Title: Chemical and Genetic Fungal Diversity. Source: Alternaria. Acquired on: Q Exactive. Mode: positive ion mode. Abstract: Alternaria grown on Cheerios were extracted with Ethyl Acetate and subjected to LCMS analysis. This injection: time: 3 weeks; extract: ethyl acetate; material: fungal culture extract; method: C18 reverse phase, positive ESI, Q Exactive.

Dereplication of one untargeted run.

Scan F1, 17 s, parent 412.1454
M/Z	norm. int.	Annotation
123.055	26
136.062	36
262.093	141	C11H12N5O3+
280.103	999	C11H14N5O4+
281.106	81
412.145	442	C16H22N5O8+ precursor
-> C16H22N5O8+; most likely C16H21N5O8 as [M+H]+. No structure assigned. Class: Purine nucleosides. Confidence 0.95.
Structure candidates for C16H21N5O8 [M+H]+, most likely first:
  O=C(O)CCCC(Nc1ncnc2c1ncn2C1OC(CO)C(O)C1O)C(=O)O (in silico): 16%
  CC1(C(=O)[O-])Nc2c3ncn(C4OC(CO)C(O)C4O)c3nc[n+]2C(C)(O)C1O: 8%
  other: 76%

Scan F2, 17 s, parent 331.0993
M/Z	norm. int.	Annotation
73.028	6
95.086	7
109.101	9
118.086	32
127.039	6
129.054	8
167.031	37	C6H8NaO4+
168.101	11
169.047	105	C6H10NaO4+
183.041	9
185.042	113	C6H10NaO5+
186.111	12
192.980	8
295.078	31
313.089	250	C12H18NaO8+ loss of H2O
314.092	17
314.157	13
331.100	999	C12H20NaO9+ precursor
-> C12H20NaO9+; most likely C12H20O9 as [M+Na]+. No structure assigned. Confidence 0.97.

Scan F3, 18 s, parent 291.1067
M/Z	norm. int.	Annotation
69.033	999	C4H5O+
81.033	712	C5H5O+
81.070	206	C6H9+
83.049	816	C5H7O+
85.028	438	C4H5O2+
95.085	331	C7H11+
99.044	481	C5H7O2+
101.060	198	C5H9O2+
111.044	816	C6H7O2+
123.080	267	C8H11O+
127.039	237	C6H7O3+
129.054	950	C6H9O3+
142.086	204
145.049	405	C6H9O4+
147.065	585	C6H11O4+
272.112	249
273.095	453
291.106	420	C12H19O8+ precursor
-> Ion formula C12H19O8+; adduct and structure open. Confidence 0.99.

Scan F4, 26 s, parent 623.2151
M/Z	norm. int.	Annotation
169.047	168	C6H10NaO4+
185.041	61	C6H10NaO5+
279.082	31
297.093	70	C12H18NaO7+
313.088	149	C12H18NaO8+
315.104	999	C12H20NaO8+
316.108	75
331.099	649	C12H20NaO9+
332.101	83
-> C24H40NaO17+; most likely C24H40O17 as [M+Na]+. No structure assigned. Confidence 0.97.

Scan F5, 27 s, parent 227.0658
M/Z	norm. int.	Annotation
69.033	50	C4H5O+
71.049	54	C4H7O+
83.049	117	C5H7O+
97.028	69	C5H5O2+
113.034	752	C4H5N2O2+
115.039	195
129.054	57	C6H9O3+ loss of C3H2N2O2
148.039	999	C8H6NO2+ loss of CH5NO3
149.043	47
163.111	54
165.031	52
166.050	52	C8H8NO3+ loss of CH3NO2
167.070	232
174.036	60
191.045	136	C9H7N2O3+ loss of 2 H2O
203.022	49
209.056	76	C9H9N2O4+ loss of H2O
227.068	60	C9H11N2O5+ precursor
-> C9H11N2O5+; most likely C9H10N2O5 as [M+H]+. No structure assigned. Confidence 0.75.
Structure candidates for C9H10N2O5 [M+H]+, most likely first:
  O=c1ccn(C2=CC(O)C(CO)O2)c(=O)[nH]1: 16%
  O=c1ccn(C2OC(CO)=CC2O)c(=O)[nH]1: 12%
  O=c1ccn2c(n1)OCC1OC2C(O)C1O: 4%
  O=c1ccn2c(n1)OC1C(CO)OC2C1O: 3%
  other: 65%

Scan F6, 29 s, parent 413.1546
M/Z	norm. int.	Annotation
55.054	19
69.033	37	C4H5O+
71.049	39	C4H7O+
73.028	46	C3H5O2+
83.049	71	C5H7O+
85.028	33	C4H5O2+
99.044	31	C5H7O2+
101.060	113	C5H9O2+
111.044	26	C6H7O2+
123.055	507	C6H7N2O+
124.039	82	C6H6NO2+
124.058	19
127.039	80	C6H7O3+
129.054	295	C6H9O3+
145.049	26	C6H9O4+
267.097	259	C12H15N2O5+
268.079	64
413.154	999	C18H25N2O9+ precursor
-> Tentative composition C18H25N2O9+. Confidence 0.76.

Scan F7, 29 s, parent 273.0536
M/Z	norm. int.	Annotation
69.033	148	C4H5O+
96.044	154	C5H6NO+
97.028	538	C5H5O2+
98.036	376
101.060	539	C5H9O2+
105.000	376	C3H5O2S+
113.034	999	C4H5N2O2+
117.054	163	C5H9O3+
129.054	613	C6H9O3+
143.016	693	C6H7O2S+
148.039	964	C8H6NO2+
153.029	172	C6H5N2O3+
161.026	615	C6H9O3S+
164.034	326	C8H6NO3+
191.045	655	C9H7N2O3+ loss of CH6O2S
192.052	151	C9H8N2O3+•
207.040	175	C9H7N2O4+ loss of CH6OS
210.063	166	C9H10N2O4+•
-> Tentative composition C10H13N2O5S+. Confidence 0.78.

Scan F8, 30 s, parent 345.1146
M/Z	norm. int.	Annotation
95.049	10
109.101	9
123.044	12
167.031	74	C6H8NaO4+
169.047	113	C6H10NaO4+
173.012	12
199.057	68	C7H12NaO5+
219.016	22
247.012	10
257.062	19	C9H14NaO7+ loss of C4H8O2
295.078	94
312.077	12
313.089	377	C12H18NaO8+ loss of CH4O
314.092	26
315.013	17
327.104	198	C13H20NaO8+ loss of H2O
328.107	21
345.115	999	C13H22NaO9+ precursor
-> C13H22NaO9+; most likely C13H22O9 as [M+Na]+. No structure assigned. Confidence 0.95.

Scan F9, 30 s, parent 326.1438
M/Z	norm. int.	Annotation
73.028	36
83.049	83	C5H7O+
101.060	110	C5H9O2+
109.028	25
111.044	70	C6H7O2+
127.039	29
129.054	599	C6H9O3+
145.049	25
255.086	999	C12H15O6+ loss of H9NO3
256.089	55
273.096	32
-> C12H24NO9+; most likely C12H20O9 as [M+NH4]+. No structure assigned. Confidence 0.99.
Structure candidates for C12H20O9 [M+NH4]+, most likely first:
  O=CC(O)C(O)C(O)C(O)COC(=O)CCCCC(=O)O: 14%
  O=CC(OC(=O)CCCCC(=O)O)C(O)C(O)C(O)CO: 6%
  other: 80%

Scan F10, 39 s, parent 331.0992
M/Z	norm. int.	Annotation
81.070	10
95.049	10
95.085	9
109.101	18	C8H13+
123.044	9
129.054	9
167.031	42	C6H8NaO4+
169.047	268	C6H10NaO4+
170.050	9
185.042	117	C6H10NaO5+
268.048	10
291.064	10
295.078	31
295.204	9
313.089	159	C12H18NaO8+ loss of H2O
313.213	13
314.092	10
331.100	999	C12H20NaO9+ precursor
-> C12H20NaO9+; most likely C12H20O9 as [M+Na]+. No structure assigned. Confidence 0.95.

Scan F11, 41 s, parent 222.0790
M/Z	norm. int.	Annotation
55.054	158	C4H7+
58.065	143	C3H8N+
82.065	164	C5H8N+
83.049	158	C5H7O+
100.076	894	C5H10NO+
101.060	579	C5H9O2+
117.037	153	C5H9OS+
119.049	156	C8H7O+
122.027	146	C3H8NO2S+
149.023	410
149.060	109
175.075	157
178.122	178
181.085	131
186.058	290	C8H12NO2S+ loss of 2 H2O
204.069	159	C8H14NO3S+ loss of H2O
205.085	164
222.079	999	C8H16NO4S+ precursor
-> C8H16NO4S+; most likely C8H15NO4S as [M+H]+. No structure assigned. Confidence 0.95.
Structure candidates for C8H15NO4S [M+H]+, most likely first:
  5-[[(1R)-1-carboxy-2-sulfanylethyl]amino]pentanoic acid, O=C(O)CCCCNC(CS)C(=O)O: 15%
  other: 85%

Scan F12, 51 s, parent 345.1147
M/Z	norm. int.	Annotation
102.091	23
109.101	8
123.043	7
151.036	10
167.031	65	C6H8NaO4+
169.047	193	C6H10NaO4+
170.050	8
185.042	16	C6H10NaO5+
199.057	128	C7H12NaO5+
295.078	43
313.089	343	C12H18NaO8+ loss of CH4O
314.092	26
327.104	81	C13H20NaO8+ loss of H2O
328.107	8
345.115	999	C13H22NaO9+ precursor
-> C13H22NaO9+; most likely C13H22O9 as [M+Na]+. No structure assigned. Confidence 0.97.

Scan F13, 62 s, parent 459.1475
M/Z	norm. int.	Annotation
140.069	13
167.031	45	C6H8NaO4+
169.047	55	C6H10NaO4+
272.079	13
291.078	11
295.078	176	C12H16NaO7+
296.081	11
313.089	430	C12H18NaO8+
314.092	43
315.105	46	C12H20NaO8+
353.083	16
371.093	84	C14H20NaO10+ loss of C4H8O2
378.912	12
403.203	11
423.125	44
441.136	375	C18H26NaO11+ loss of H2O
442.139	55
459.146	999	C18H28NaO12+ precursor
-> C18H28NaO12+; most likely C18H28O12 as [M+Na]+. No structure assigned. Confidence 0.98.

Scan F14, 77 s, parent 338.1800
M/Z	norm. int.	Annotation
73.028	75	C3H5O2+
83.049	100	C5H7O+
101.060	999	C5H9O2+
111.044	45	C6H7O2+
129.054	915	C6H9O3+
158.060	63	C10H8NO+
176.070	47	C10H10NO2+
184.169	149	C11H22NO+
219.031	47
239.091	45	C12H15O5+ loss of C2H13NO3
240.966	81
255.008	52
257.101	163	C12H17O6+ loss of C2H11NO2
273.019	564
274.022	51
285.019	396
297.093	55
303.029	93
-> C14H28NO8+; most likely C14H24O8 as [M+NH4]+. No structure assigned. Confidence 0.93.

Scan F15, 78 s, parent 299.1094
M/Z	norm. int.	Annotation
57.070	9	C4H9+
69.070	9	C5H9+
71.085	9	C5H11+
81.070	11	C6H9+
83.085	11	C6H11+
95.085	13	C7H11+
97.101	12	C7H13+
109.101	7
111.117	7
123.041	7
135.042	7
152.044	9
153.052	109	C6H10NaO3+
169.047	135	C6H10NaO4+
170.050	7
281.099	230	C12H18NaO6+ loss of H2O
282.103	18
299.109	999	C12H20NaO7+ precursor
-> C12H20NaO7+; most likely C12H20O7 as [M+Na]+. No structure assigned. Confidence 0.99.

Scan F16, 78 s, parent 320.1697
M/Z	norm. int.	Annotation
73.028	87	C3H5O2+
83.049	154	C5H7O+
101.060	522	C5H9O2+
129.054	999	C6H9O3+
226.038	113
252.018	112
255.966	176
256.025	110
257.153	82
272.080	92
273.019	125
273.083	183
274.037	138
278.049	154
279.045	190
285.147	88
301.142	82
303.159	101
-> Ion formula C14H26NO7+; adduct and structure open. Another ion of the same compound would help confirm this. Confidence 0.91.

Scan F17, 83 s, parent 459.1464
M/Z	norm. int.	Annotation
85.008	25
89.928	22
167.031	103	C6H8NaO4+
169.047	112	C6H10NaO4+
263.868	24
295.078	367	C12H16NaO7+
297.147	29
313.089	675	C12H18NaO8+
314.093	35
353.085	38	C14H18NaO9+
371.094	135	C14H20NaO10+ loss of C4H8O2
372.801	23
423.126	53
441.136	513	C18H26NaO11+ loss of H2O
442.135	28
447.988	22
459.146	999	C18H28NaO12+ precursor
-> C18H28NaO12+; most likely C18H28O12 as [M+Na]+. No structure assigned. Confidence 0.99.

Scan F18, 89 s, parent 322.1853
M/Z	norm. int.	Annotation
84.959	95
85.065	45	C5H9O+
97.065	311	C6H9O+
101.060	551	C5H9O2+
113.059	262	C6H9O2+
115.039	144	C5H7O3+
129.054	158	C6H9O3+
131.070	75	C6H11O3+
165.065	73
211.096	98	C11H15O4+
223.096	109	C12H15O4+ loss of C2H13NO3
241.106	999	C12H17O5+ loss of C2H11NO2
242.110	58
259.117	113	C12H19O6+ loss of C2H9NO
272.080	158
274.998	165
304.175	55	C14H26NO6+ loss of H2O
322.186	153	C14H28NO7+ precursor
-> Tentative composition C14H28NO7+. Another ion of the same compound would help confirm this. Confidence 0.85.

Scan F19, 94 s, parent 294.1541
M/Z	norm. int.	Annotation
71.049	55	C4H7O+
81.070	38
83.049	47	C5H7O+
85.065	57	C5H9O+
97.065	433	C6H9O+
101.060	847	C5H9O2+
113.059	319	C6H9O2+
115.039	263	C5H7O3+
129.054	244	C6H9O3+
131.070	78	C6H11O3+
211.096	122	C11H15O4+ loss of CH9NO3
230.089	37
241.106	999	C12H17O5+ loss of 2 H2O + NH3
242.110	87
257.080	45
258.084	141
259.117	109	C12H19O6+ loss of H2O + NH3
276.094	42
-> C12H24NO7+; most likely C12H20O7 as [M+NH4]+. No structure assigned. Confidence 0.97.

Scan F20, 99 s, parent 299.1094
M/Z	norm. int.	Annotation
81.070	7	C6H9+
83.085	5	C6H11+
89.059	8	C4H9O2+
95.085	5	C7H11+
152.044	13
153.052	106	C6H10NaO3+
169.047	60	C6H10NaO4+
211.057	7	C8H12NaO5+ loss of C4H8O2
281.099	102	C12H18NaO6+ loss of H2O
282.103	9
299.109	999	C12H20NaO7+ precursor
-> C12H20NaO7+; most likely C12H20O7 as [M+Na]+. No structure assigned. Confidence 0.99.

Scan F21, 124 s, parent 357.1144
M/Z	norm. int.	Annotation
69.070	25	C5H9+
90.976	26
97.101	19	C7H13+
129.054	30	C6H9O3+
167.032	32	C6H8NaO4+
169.047	383	C6H10NaO4+
193.047	91	C8H10NaO4+
199.058	31	C7H12NaO5+
211.057	369	C8H12NaO5+
269.063	34	C10H14NaO7+ loss of C4H8O2
293.062	219
315.105	129	C12H20NaO8+ loss of C2H2O
316.107	25
321.093	30
325.088	182	C13H18NaO8+ loss of CH4O
339.104	471	C14H20NaO8+ loss of H2O
340.107	29
357.114	999	C14H22NaO9+ precursor
-> C14H22NaO9+; most likely C14H22O9 as [M+Na]+. No structure assigned. Confidence 0.93.

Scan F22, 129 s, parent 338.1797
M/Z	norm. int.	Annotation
55.054	32
69.070	24
73.028	85	C3H5O2+
83.049	112	C5H7O+
95.085	27
101.060	184	C5H9O2+
102.091	46
111.044	60	C6H7O2+
121.028	120	C7H5O2+
122.032	43
129.054	999	C6H9O3+
130.058	38
147.065	35
212.972	27
226.950	41
240.965	69
275.112	23
297.037	40
-> C14H28NO8+; most likely C14H24O8 as [M+NH4]+. No structure assigned. Confidence 0.96.

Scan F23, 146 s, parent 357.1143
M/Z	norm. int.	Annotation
70.979	22
90.977	18
95.085	18
169.047	215	C6H10NaO4+
193.047	47	C8H10NaO4+
211.057	703	C8H12NaO5+
212.061	35
269.063	21
293.062	16
297.094	32	C12H18NaO7+ loss of C2H4O2
339.104	225	C14H20NaO8+ loss of H2O
357.115	999	C14H22NaO9+ precursor
-> C14H22NaO9+; most likely C14H22O9 as [M+Na]+. No structure assigned. Confidence 0.96.

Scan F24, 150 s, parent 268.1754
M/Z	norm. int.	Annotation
57.070	77	C4H9+
61.029	60	C2H5O2+
67.054	64	C5H7+
69.033	88	C4H5O+
71.086	64	C5H11+
73.028	81	C3H5O2+
81.070	115	C6H9+
85.028	999	C4H5O2+
91.039	73	C3H7O3+
95.085	102	C7H11+
97.028	190	C5H5O2+
109.028	67	C6H5O2+
121.101	61
127.039	337	C6H7O3+
136.061	184
145.049	608	C6H9O4+
163.060	78
244.886	69
-> C11H26NO6+; most likely C11H22O6 as [M+NH4]+. No structure assigned. Confidence 0.95.
Structure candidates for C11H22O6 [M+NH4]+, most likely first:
  pentyl glucoside, CCCCCOC1OC(CO)C(O)C(O)C1O: 29%
  2-(hydroxymethyl)-6-(3-methylbutoxy)oxane-3,4,5-triol, CC(C)CCOC1OC(CO)C(O)C(O)C1O: 14%
  2-Methylbutyl beta-glucopyranoside, CCC(C)COC1OC(CO)C(O)C(O)C1O: 7%
  2-pentanol-2-O-beta-d-glucopyranoside, CCCC(C)OC1OC(CO)C(O)C(O)C1O: 4%
  other: 46%

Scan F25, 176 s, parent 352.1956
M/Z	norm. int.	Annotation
73.028	78	C3H5O2+
83.049	106	C5H7O+
101.060	180	C5H9O2+
111.044	44	C6H7O2+
129.054	999	C6H9O3+
130.058	40
143.070	21
147.065	40	C6H11O4+
171.065	31
-> Tentative composition C15H30NO8+. Confidence 0.51.

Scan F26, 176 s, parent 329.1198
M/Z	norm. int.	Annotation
76.075	22
81.070	21
102.091	24
109.101	22
116.107	204
123.117	56	C9H15+
151.036	100	C6H8NaO3+
169.047	566	C6H10NaO4+
170.050	22
183.062	405	C7H12NaO4+
184.066	15
201.073	11
265.036	12
288.020	12
297.094	490	C12H18NaO7+ loss of CH4O
298.097	32
329.120	999	C13H22NaO8+ precursor
-> C13H22NaO8+; most likely C13H22O8 as [M+Na]+. No structure assigned. Confidence 0.99.

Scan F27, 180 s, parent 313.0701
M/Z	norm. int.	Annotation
159.044	35	C10H7O2+
160.051	161	C10H8O2+•
181.064	79	C13H9O+
205.065	133	C15H9O+
223.075	500	C15H11O2+ loss of C2H2O4
224.078	42
233.059	220	C16H9O2+ loss of CH4O4
234.065	45
249.054	137	C16H9O3+ loss of CH2O2 + H2O
250.109	63
251.070	999	C16H11O3+ loss of CH2O3
252.073	78
269.080	479	C16H13O4+ loss of CO2
270.083	42
277.049	205	C17H9O4+ loss of 2 H2O
295.059	588	C17H11O5+ loss of H2O
296.062	70
313.070	63	C17H13O6+ precursor
-> Level 3: C17H12O6 | [M+H]+ | 4-(3,4-dihydroxyphenyl)-6,7-dihydroxynaphthalene-2-carboxylic acid or isomer | OC(=O)c1cc(-c2ccc(O)c(O)c2)c2cc(O)c(O)cc2c1

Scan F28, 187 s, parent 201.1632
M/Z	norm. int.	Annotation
79.054	113	C6H7+
81.070	101	C6H9+
93.070	145	C7H9+
95.085	162	C7H11+
107.085	102	C8H11+ loss of C7H10
109.101	90	C8H13+ loss of C7H8
119.085	161	C9H11+ loss of C6H10
121.101	106
131.085	111	C10H11+ loss of C5H10
137.096	109
145.101	382	C11H13+ loss of C4H8
157.057	94
159.091	120
159.116	407	C12H15+ loss of C3H6
165.091	284
173.132	123	C13H17+ loss of C2H4
183.102	190
201.163	999	C15H21+ precursor
-> Ion formula C15H21+; adduct and structure open. Confidence 1.00.

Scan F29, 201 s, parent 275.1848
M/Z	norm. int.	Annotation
67.054	437	C5H7+
71.049	600	C4H7O+
81.070	554	C6H9+
85.065	374	C5H9O+
93.070	543	C7H9+
95.085	999	C7H11+
101.060	395	C5H9O2+
109.101	367	C8H13+
119.085	693	C9H11+
121.101	401
129.054	364	C6H9O3+
151.039	404
161.132	506	C12H17+
175.148	839	C13H19+
185.132	518	C14H17+ loss of H10O5
203.143	571	C14H19O+ loss of H8O4
221.153	767	C14H21O2+ loss of 3 H2O
239.164	642	C14H23O3+ loss of 2 H2O
-> C14H27O5+; most likely C14H26O5 as [M+H]+. No structure assigned. Confidence 0.86.
